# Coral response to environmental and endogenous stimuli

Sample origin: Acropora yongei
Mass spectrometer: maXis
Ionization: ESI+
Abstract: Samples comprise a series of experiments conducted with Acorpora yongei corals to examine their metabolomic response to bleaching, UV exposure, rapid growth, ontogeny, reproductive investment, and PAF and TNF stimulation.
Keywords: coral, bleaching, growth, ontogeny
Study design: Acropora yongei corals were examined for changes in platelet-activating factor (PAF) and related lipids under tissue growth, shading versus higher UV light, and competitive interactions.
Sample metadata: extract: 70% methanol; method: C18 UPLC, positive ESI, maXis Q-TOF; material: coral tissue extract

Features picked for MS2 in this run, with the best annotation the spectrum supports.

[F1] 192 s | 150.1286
DOMINANT, over 50%: m/z 135.1045
MAJOR, 20 to 50%: m/z 120.0801 [C8H10N+], 134.0965 [C9H12N+], 136.1080, 150.1281 [C10H16N+ (precursor)]
MINOR, 5 to 20%: m/z 91.0754, 95.0707, 107.0716, 108.0756, 137.1160, 138.0895
TRACE, up to 5%: m/z 92.0504, 92.9021, 106.0647 [C7H8N+], 109.9269, 116.9303, 118.0589, 119.0716, 120.8831, 122.0952 [C8H12N+], 147.0857
Result: The ion is C10H16N+. Likely class: Pyridines and derivatives. Confidence 1.00.

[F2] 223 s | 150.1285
DOMINANT, over 50%: m/z 135.1042
MAJOR, 20 to 50%: m/z 134.0968 [C9H12N+]
MINOR, 5 to 20%: m/z 107.0734, 120.0792 [C8H10N+], 121.0801, 136.1091, 150.1287 [C10H16N+ (precursor)]
TRACE, up to 5%: m/z 78.0840, 102.9105, 103.0519, 106.0654 [C7H8N+], 108.0766, 115.0584, 118.0618, 119.0716, 122.0962, 126.1134, 135.0752, 135.1469, 148.1084
Result: The ion is C10H16N+. Likely class: Pyridines and derivatives. Confidence 1.00.

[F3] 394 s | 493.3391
DOMINANT, over 50%: m/z 313.2738 [C19H37O3+]
MAJOR, 20 to 50%: m/z 239.2378 [C16H31O+]
MINOR, 5 to 20%: m/z 91.0524 [C7H7+], 95.0853 [C7H11+], 109.1025 [C8H13+], 111.1152 [C8H15+], 123.1135, 137.1368, 139.1471 [C10H19+], 140.1362, 149.0956 [C10H13O+], 151.1454, 179.1704, 209.0753, 223.9521, 240.2380, 252.1237, 261.8603, 275.1636, 275.2513, 283.1178, 309.1147 [C12H21O9+], 314.2744, 321.2112, 327.2026 [C14H31O8+], 331.2818 [C19H39O4+], 335.0537, 346.1824, 377.2220, 403.3209, 411.2289, 431.2789, 437.1968, 474.3308, 491.2865, 491.3707
Result: The ion is C25H49O9+. Confidence 0.90.

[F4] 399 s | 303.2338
DOMINANT, over 50%: m/z 105.0705 [C8H9+], 117.0700 [C9H9+], 119.0854 [C9H11+], 145.1005 [C11H13+]
MAJOR, 20 to 50%: m/z 91.0575, 120.0908, 128.0616, 131.0857 [C10H11+], 133.1027 [C10H13+], 136.9321, 141.0705 [C11H9+], 143.0863 [C11H11+], 144.0956, 155.0892, 157.1001 [C12H13+], 158.1072, 159.1191, 169.1038, 175.1429, 219.1450
MINOR, 5 to 20%: m/z 93.0717 [C7H9+], 95.0863 [C7H11+], 95.1135, 97.0683, 103.0528 [C8H7+], 106.0738, 109.0607, 112.9882, 121.0649 [C8H9O+], 121.0965, 129.0707 [C10H9+], 172.1209, 173.0973 [C12H13O+], 187.1073, 190.1714, 191.1018
Result: The ion is C20H31O2+. Confidence 0.99.
Ranked candidates for C20H30O2 [M+H]+: 6% Methyl-1-testosterone, CC12C=CC(=O)CC1CCC1C2CCC2(C)C1CCC2(C)O; 4% CC1CC2CC(O)C=CC2(C)C2CCC3(C)C(=O)CCC3C12; 90% none of these

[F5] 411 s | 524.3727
DOMINANT, over 50%: m/z 184.0737
MAJOR, 20 to 50%: m/z 104.1060 [C5H14NO+], 341.3027 [C21H41O3+], 524.3691 [C26H55NO7P+ (precursor)]
MINOR, 5 to 20%: m/z 103.9649, 104.0035, 124.9984 [C2H6O4P+], 125.0985, 155.0082, 185.0789, 195.0265, 199.0388, 216.9934, 236.1487, 263.0824, 269.1892, 288.9271, 311.3050, 334.2092, 341.2054 [C15H34O6P+], 343.3077, 344.2745, 354.3354 [C22H44NO2+], 381.2382 [C18H38O6P+], 463.2486
TRACE, up to 5%: m/z 79.8845, 129.9890, 149.0228 [C8H5O3+], 187.0090, 222.9021, 233.1888 [C16H25O+], 242.0419, 284.8753, 304.0899, 363.2468, 521.4102
Result: The ion is C26H55NO7P+. Likely class: Glycerophospholipids. Confidence 1.00.

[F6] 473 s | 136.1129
DOMINANT, over 50%: m/z 120.0822 [C8H10N+], 121.0874
MAJOR, 20 to 50%: m/z 106.0648 [C7H8N+], 136.1125 [C9H14N+ (precursor)]
MINOR, 5 to 20%: m/z 91.0590, 93.0556, 94.0624, 95.0708, 107.0786, 118.0640, 119.0760, 122.0874, 124.0746, 129.9983, 134.0970
Result: The ion is C9H14N+. Likely class: Pyridines and derivatives. Confidence 1.00.

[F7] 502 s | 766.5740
DOMINANT, over 50%: m/z 184.0737
MAJOR, 20 to 50%: m/z 185.0790
MINOR, 5 to 20%: m/z 104.1053 [C5H14NO+], 124.9965, 186.0800, 191.0702 [C11H11O3+], 197.1283 [C8H22O3P+], 226.9411, 228.0457, 262.9348, 283.0016, 288.9179, 288.9449, 354.8912, 356.8247, 362.9104, 383.2628, 409.2847, 411.1860, 422.9559, 482.3675, 485.3662 [C31H49O4+], 553.3003, 570.4830, 633.1367, 698.7568, 705.5173 [C42H74O6P+], 763.5699, 766.5726 [C44H81NO7P+ (precursor)]
TRACE, up to 5%: m/z 183.8066, 213.0399, 216.9179, 384.2685, 386.1786, 709.5193 [C41H74O7P+], 720.1931
Result: The ion is C44H81NO7P+. Likely class: Glycerophospholipids. Confidence 0.99.

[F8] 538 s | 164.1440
DOMINANT, over 50%: m/z 134.0974 [C9H12N+], 135.1036
MAJOR, 20 to 50%: m/z 120.0800 [C8H10N+], 149.1209, 164.1457
MINOR, 5 to 20%: m/z 53.9464, 106.0650 [C7H8N+], 107.0734, 108.0756, 119.0782, 120.0575, 121.0824, 124.0768, 132.0783, 133.0887, 136.1103 [C9H14N+], 137.1138, 146.0978, 147.9414, 148.1120 [C10H14N+], 162.1267
TRACE, up to 5%: m/z 146.9844, 151.1025
Result: C11H18N+; most likely C11H17N as [M+H]+. No structure assigned. Confidence 0.94.

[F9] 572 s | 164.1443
DOMINANT, over 50%: m/z 134.0955 [C9H12N+], 135.1036
MAJOR, 20 to 50%: m/z 149.1190, 164.1429 [C11H18N+ (precursor)]
MINOR, 5 to 20%: m/z 93.0748, 107.0683, 108.0797 [C7H10N+], 120.0799 [C8H10N+], 121.0876, 122.0940, 132.0782, 134.8556, 136.1117 [C9H14N+], 136.1320, 147.0922, 148.1107 [C10H14N+], 150.1195
TRACE, up to 5%: m/z 91.0545 [C7H7+], 107.0848 [C8H11+], 122.0786, 133.0865, 134.8302, 136.1483, 146.8299, 149.0812, 153.0782
Result: C11H18N+; most likely C11H17N as [M+H]+. No structure assigned. Likely class: Pyridines and derivatives. Confidence 0.97.

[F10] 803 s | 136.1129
DOMINANT, over 50%: m/z 121.0874
MAJOR, 20 to 50%: m/z 106.0640 [C7H8N+], 120.0790 [C8H10N+], 136.1123 [C9H14N+ (precursor)]
MINOR, 5 to 20%: m/z 105.0553, 106.0019, 122.0915, 123.0698, 131.0734, 133.1619, 134.0946
Result: The ion is C9H14N+. Likely class: Pyridines and derivatives. Confidence 1.00.
